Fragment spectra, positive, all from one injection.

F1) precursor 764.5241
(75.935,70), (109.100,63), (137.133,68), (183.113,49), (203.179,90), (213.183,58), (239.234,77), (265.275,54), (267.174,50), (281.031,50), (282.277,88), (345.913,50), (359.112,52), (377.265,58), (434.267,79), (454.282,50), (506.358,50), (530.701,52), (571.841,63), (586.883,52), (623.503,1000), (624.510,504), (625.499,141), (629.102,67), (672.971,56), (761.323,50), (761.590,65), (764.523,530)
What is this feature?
Level 3: PE 38:6 | C43H74NO8P | [M+H]+. Elutes at 591 s.
Peak assignments: 109.100 C8H13+ | 137.133 C10H17+ | 183.113 C7H20O3P+ | 203.179 C15H23+ | 213.183 C13H25O2+ | 267.174 C19H23O+ | 282.277 C18H36NO+ | 377.265 C23H37O4+ | 434.267 C21H41NO6P+ | 506.358 C26H53NO6P+ | 623.503 C41H67O4+ | 624.510 C37H71NO4P+ | 764.523 precursor

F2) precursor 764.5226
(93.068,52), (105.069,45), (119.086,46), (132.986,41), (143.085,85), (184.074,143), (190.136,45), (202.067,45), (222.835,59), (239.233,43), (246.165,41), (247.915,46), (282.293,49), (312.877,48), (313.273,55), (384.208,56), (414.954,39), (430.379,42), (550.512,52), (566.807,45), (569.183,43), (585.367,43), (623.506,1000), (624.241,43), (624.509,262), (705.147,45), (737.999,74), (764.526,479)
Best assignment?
Ion formula C43H75NO8P+; adduct and structure open. Class: Glycerophospholipids. Elutes at 596 s.
Peak assignments: 105.069 C8H9+ | 119.086 C9H11+ | 143.085 C11H11+ | 313.273 C19H37O3+ | 623.506 C41H67O4+ | 764.526 precursor

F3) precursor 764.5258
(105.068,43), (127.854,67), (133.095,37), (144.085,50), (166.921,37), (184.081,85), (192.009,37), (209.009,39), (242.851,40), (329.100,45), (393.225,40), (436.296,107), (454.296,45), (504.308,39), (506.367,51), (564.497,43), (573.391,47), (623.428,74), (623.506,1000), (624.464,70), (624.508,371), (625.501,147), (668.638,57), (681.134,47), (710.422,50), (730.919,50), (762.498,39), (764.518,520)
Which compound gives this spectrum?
Fragments are those of a phosphatidylethanolamine. Mass fits PE 38:6, C43H74NO8P, as [M+H]+. Elutes at 597 s.
Peak assignments: 105.068 C8H9+ | 436.296 C25H43NO3P+ | 454.296 C28H40NO4+ | 564.497 C35H66NO4+ | 573.391 C31H58O7P+ | 623.506 C41H67O4+ | 764.518 precursor

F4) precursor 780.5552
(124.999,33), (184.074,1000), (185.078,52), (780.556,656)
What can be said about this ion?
[M+H]+ of PC 36:5, C44H78NO8P (rule-based lipid annotation). Elutes at 601 s.
Peak assignments: 184.074 C5H15NO4P+ | 780.556 precursor

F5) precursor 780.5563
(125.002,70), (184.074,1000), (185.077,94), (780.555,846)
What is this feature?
[M+H]+ of PC 36:5, C44H78NO8P (rule-based lipid annotation). Only the total of carbons and double bonds is known. Elutes at 602 s.

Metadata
Instrument: maXis
Preparation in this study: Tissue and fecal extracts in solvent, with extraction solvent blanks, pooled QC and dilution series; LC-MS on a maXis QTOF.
Run type: pooled QC
Data set: CalTech murine model autism study
Tags: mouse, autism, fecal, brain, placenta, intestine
